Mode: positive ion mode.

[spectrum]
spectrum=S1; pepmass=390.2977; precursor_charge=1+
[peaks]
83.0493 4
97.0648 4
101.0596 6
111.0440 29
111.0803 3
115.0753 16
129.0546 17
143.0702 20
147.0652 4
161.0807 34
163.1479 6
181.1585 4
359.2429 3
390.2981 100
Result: The ion is C22H41NNaO3+. This ion alone may not settle the call. Estimated probability 0.93. Eluted at 10.8 min.

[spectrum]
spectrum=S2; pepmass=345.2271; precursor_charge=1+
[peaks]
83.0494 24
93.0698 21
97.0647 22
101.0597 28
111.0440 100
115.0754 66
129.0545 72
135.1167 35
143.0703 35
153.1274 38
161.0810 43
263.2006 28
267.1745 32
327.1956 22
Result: Main product ions: 129.0545 C6H9O3+, 111.0440 C6H7O2+. C18H33O6+; most likely C18H32O6 as [M+H]+. No structure assigned. Class: Fatty Acyls. Estimated probability 0.94. Eluted at 10.5 min.

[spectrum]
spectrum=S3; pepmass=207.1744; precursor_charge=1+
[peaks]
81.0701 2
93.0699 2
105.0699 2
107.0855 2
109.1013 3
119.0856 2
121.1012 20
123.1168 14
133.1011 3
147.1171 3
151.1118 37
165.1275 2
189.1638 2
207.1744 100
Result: Peaks explained: 151.1118 C10H15O+, 147.1171 C11H15+, 133.1011 C10H13+, 123.1168 C9H15+, 121.1012 C9H13+, 109.1013 C8H13+. C14H23O+; most likely C14H22O as [M+H]+. No structure assigned. Estimated probability 0.81. Eluted at 10.1 min.

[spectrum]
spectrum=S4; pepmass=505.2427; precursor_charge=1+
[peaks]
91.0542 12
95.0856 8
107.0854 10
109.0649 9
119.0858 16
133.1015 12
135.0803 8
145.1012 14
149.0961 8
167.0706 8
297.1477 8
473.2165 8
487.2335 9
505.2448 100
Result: Fragments: 145.1012 C11H13+, 133.1015 C10H13+, 119.0858 C9H11+, 91.0542 C7H7+. The ion is C27H37O9+. Estimated probability 0.99. Eluted at 9.5 min.
Possible structures for C27H36O9 [M+H]+ (probability): Asperterpene L, C=C1CC2C3(C)CCC(=O)C(C)(C)C3=C(O)C(=O)C2(C)C(C(=O)OC)C1(C)C(=O)C(C)(O)C(=O)OC (0.19); none of these (0.81)

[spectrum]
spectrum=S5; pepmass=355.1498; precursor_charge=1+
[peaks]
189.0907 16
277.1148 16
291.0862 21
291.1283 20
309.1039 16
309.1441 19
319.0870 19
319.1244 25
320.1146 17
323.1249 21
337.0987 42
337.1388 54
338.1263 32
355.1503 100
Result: The ion is C16H23N2O7+. This ion alone may not settle the call. Estimated probability 0.97. Eluted at 2.9 min.

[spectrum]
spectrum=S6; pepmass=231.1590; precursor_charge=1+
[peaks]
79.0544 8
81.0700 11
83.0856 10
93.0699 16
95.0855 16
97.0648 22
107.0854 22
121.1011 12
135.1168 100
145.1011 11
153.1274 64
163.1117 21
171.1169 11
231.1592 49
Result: Peaks explained: 163.1117 C11H15O+, 153.1274 C10H17O+, 135.1168 C10H15+, 107.0854 C8H11+, 97.0648 C6H9O+, 95.0855 C7H11+. The ion is C12H23O4+. Estimated probability 1.00. Eluted at 10.2 min.

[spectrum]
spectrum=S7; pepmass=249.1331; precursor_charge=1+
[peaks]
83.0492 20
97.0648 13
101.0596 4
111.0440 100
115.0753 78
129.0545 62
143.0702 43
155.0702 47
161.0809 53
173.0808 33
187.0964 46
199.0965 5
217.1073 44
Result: Main product ions: 129.0545 C6H9O3+, 115.0753 C6H11O2+, 111.0440 C6H7O2+. C11H21O6+; most likely C11H20O6 as [M+H]+. No structure assigned. Estimated probability 0.99. Eluted at 4.8 min.
Possible structures for C11H20O6 [M+H]+ (probability): 6-O-[2-(2-hydroxyethoxy)ethyl] 1-O-methyl hexanedioate, COC(=O)CCCCC(=O)OCCOCCO (in silico) (0.13); O=C(O)CCCCCC(=O)OCCOCCO (in silico) (0.04); none of these (0.83)

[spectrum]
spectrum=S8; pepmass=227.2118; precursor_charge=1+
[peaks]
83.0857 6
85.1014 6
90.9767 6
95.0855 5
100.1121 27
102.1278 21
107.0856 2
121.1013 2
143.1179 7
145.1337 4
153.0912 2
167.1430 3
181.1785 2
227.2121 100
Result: Peaks explained: 143.1179 C7H15N2O+, 102.1278 C6H16N+, 100.1121 C6H14N+. C13H27N2O+; most likely C13H26N2O as [M+H]+. No structure assigned. Estimated probability 0.95. Eluted at 9.2 min.

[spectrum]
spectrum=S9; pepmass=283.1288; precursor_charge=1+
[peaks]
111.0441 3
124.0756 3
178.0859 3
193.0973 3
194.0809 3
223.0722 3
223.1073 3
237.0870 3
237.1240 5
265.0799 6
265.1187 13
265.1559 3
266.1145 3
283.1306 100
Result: The ion is C13H19N2O5+. This ion alone may not settle the call. Estimated probability 0.91. Eluted at 1.0 min.

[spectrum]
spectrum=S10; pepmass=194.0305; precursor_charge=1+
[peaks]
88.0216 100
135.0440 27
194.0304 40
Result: C6H12NO2S2+; most likely C6H11NO2S2 as [M+H]+. No structure assigned. Estimated probability 0.90. Eluted at 0.7 min.
Possible structures for C6H11NO2S2 [M+H]+ (probability): 3-(dimethylcarbamothioylsulfanyl)propanoic acid, CN(C)C(=S)SCCC(=O)O (0.09); 2-(dimethylcarbamothioylsulfanyl)propanoic acid, CC(SC(=S)N(C)C)C(=O)O (0.05); none of these (0.86)

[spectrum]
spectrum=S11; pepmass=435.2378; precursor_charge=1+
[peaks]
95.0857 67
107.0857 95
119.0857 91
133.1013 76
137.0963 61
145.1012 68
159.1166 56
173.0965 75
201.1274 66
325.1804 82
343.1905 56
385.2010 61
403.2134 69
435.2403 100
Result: Main product ions: 325.1804 C21H25O3+, 119.0857 C9H11+, 107.0857 C8H11+. The ion is C24H35O7+. Estimated probability 0.99. Eluted at 10.0 min.

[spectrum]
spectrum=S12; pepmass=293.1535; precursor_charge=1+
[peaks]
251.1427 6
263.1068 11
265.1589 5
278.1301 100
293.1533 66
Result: The ion is C20H21O2+. Estimated probability 1.00. Eluted at 10.6 min.

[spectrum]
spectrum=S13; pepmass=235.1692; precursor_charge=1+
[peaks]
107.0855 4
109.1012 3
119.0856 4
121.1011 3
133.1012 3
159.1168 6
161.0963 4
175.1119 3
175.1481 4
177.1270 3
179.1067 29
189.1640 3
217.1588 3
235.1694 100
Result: Peaks explained: 179.1067 C11H15O2+, 175.1481 C13H19+, 161.0963 C11H13O+, 159.1168 C12H15+, 119.0856 C9H11+, 107.0855 C8H11+. The ion is C15H23O2+. Estimated probability 1.00. Eluted at 10.4 min.

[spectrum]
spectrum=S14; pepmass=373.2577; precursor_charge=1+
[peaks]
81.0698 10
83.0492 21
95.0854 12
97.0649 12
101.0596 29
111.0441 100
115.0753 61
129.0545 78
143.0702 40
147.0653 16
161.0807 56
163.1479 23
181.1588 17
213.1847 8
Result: Fragments: 129.0545 C6H9O3+, 115.0753 C6H11O2+, 111.0441 C6H7O2+. C20H37O6+; most likely C20H36O6 as [M+H]+. No structure assigned. Class: Fatty Acyls. Estimated probability 1.00. Eluted at 10.8 min.

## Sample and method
Source given for the study: environmental samples
MS platform: Q Exactive
This injection: method: C18 reverse phase, Q Exactive, positive ESI; material: dissolved organic matter from seawater (PPL extract); extract: solid phase extraction (PPL), methanol; setting: Station M
Study: Lab ETNP 2017 and 2018
Accession: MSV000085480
